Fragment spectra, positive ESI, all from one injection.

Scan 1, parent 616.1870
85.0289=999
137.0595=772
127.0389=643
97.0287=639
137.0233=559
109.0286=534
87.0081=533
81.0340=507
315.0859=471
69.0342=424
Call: Ion C26H34NO16+, likely [M+NH4]+ of C26H30O16; structure open. Energy setting: 27.5.
Annotated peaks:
- 315.0859: C17H15O6+
- 137.0595: C8H9O2+
- 137.0233: C7H5O3+
- 127.0389: C6H7O3+
- 109.0286: C6H5O2+
- 97.0287: C5H5O2+
- 87.0081: C3H3O3+
- 85.0289: C4H5O2+
- 81.0340: C5H5O+
- 69.0342: C4H5O+

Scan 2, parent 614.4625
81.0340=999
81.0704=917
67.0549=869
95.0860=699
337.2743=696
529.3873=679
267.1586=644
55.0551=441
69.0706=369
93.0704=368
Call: Ion C34H64NO8+, likely [M+NH4]+ of C34H60O8; structure open. Energy setting: 27.5.
Annotated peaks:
- 529.3873: C33H53O5+ (loss of CH11NO3)
- 337.2743: C21H37O3+
- 267.1586: C15H23O4+
- 95.0860: C7H11+
- 93.0704: C7H9+
- 81.0704: C6H9+
- 81.0340: C5H5O+
- 69.0706: C5H9+
- 67.0549: C5H7+
- 55.0551: C4H7+

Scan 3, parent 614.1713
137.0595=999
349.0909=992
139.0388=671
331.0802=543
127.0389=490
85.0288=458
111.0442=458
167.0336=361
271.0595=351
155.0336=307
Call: Ion C26H32NO16+, likely [M+NH4]+ of C26H28O16; structure open. Energy setting: 27.5.
Annotated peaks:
- 349.0909: C17H17O8+
- 271.0595: C15H11O5+
- 167.0336: C8H7O4+
- 155.0336: C7H7O4+
- 139.0388: C7H7O3+
- 137.0595: C8H9O2+
- 127.0389: C6H7O3+
- 111.0442: C6H7O2+
- 85.0288: C4H5O2+

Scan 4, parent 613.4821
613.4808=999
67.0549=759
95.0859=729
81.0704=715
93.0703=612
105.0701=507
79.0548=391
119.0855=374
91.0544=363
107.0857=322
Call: Ion C39H65O5+, likely [M+H]+ of C39H64O5; structure open. Energy setting: 27.5.
Annotated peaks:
- 613.4808: C39H65O5+ precursor
- 119.0855: C9H11+
- 107.0857: C8H11+
- 105.0701: C8H9+
- 95.0859: C7H11+
- 93.0703: C7H9+
- 91.0544: C7H7+
- 81.0704: C6H9+
- 79.0548: C6H7+
- 67.0549: C5H7+

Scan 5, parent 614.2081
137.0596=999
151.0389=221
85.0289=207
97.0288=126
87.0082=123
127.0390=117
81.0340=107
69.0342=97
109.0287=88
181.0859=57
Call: Ion C27H36NO15+, likely [M+NH4]+ of C27H32O15; structure open. Energy setting: 27.5.
Annotated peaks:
- 181.0859: C10H13O3+
- 151.0389: C8H7O3+
- 137.0596: C8H9O2+
- 127.0390: C6H7O3+
- 109.0287: C6H5O2+
- 97.0288: C5H5O2+
- 87.0082: C3H3O3+
- 85.0289: C4H5O2+
- 81.0340: C5H5O+
- 69.0342: C4H5O+

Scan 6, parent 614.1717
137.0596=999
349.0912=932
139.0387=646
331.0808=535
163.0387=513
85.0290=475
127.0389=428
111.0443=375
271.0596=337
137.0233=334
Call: Ion C26H32NO16+, likely [M+NH4]+ of C26H28O16; structure open. Energy setting: 27.5.
Annotated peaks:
- 349.0912: C17H17O8+
- 331.0808: C17H15O7+
- 271.0596: C15H11O5+
- 163.0387: C9H7O3+
- 139.0387: C7H7O3+
- 137.0596: C8H9O2+
- 137.0233: C7H5O3+
- 127.0389: C6H7O3+
- 111.0443: C6H7O2+
- 85.0290: C4H5O2+

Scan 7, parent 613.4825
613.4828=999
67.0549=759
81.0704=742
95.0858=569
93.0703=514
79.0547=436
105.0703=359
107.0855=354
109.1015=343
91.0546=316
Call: Ion C39H65O5+, likely [M+H]+ of C39H64O5; structure open. Energy setting: 27.5.
Annotated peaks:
- 613.4828: C39H65O5+ precursor
- 109.1015: C8H13+
- 107.0855: C8H11+
- 105.0703: C8H9+
- 95.0858: C7H11+
- 93.0703: C7H9+
- 91.0546: C7H7+
- 81.0704: C6H9+
- 79.0547: C6H7+
- 67.0549: C5H7+

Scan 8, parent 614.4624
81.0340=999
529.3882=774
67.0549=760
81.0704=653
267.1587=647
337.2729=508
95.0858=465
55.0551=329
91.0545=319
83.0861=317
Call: Ion C34H64NO8+, likely [M+NH4]+ of C34H60O8; structure open. Energy setting: 27.5.
Annotated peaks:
- 529.3882: C33H53O5+ (loss of CH11NO3)
- 337.2729: C21H37O3+
- 267.1587: C15H23O4+
- 95.0858: C7H11+
- 91.0545: C7H7+
- 83.0861: C6H11+
- 81.0704: C6H9+
- 81.0340: C5H5O+
- 67.0549: C5H7+
- 55.0551: C4H7+

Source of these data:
Study organism: Alsophila spinulosa
Acquired on: Q Exactive
Dataset: Reference metabolome of Alsophila spinulosa, several tissues, redundant spectra removed
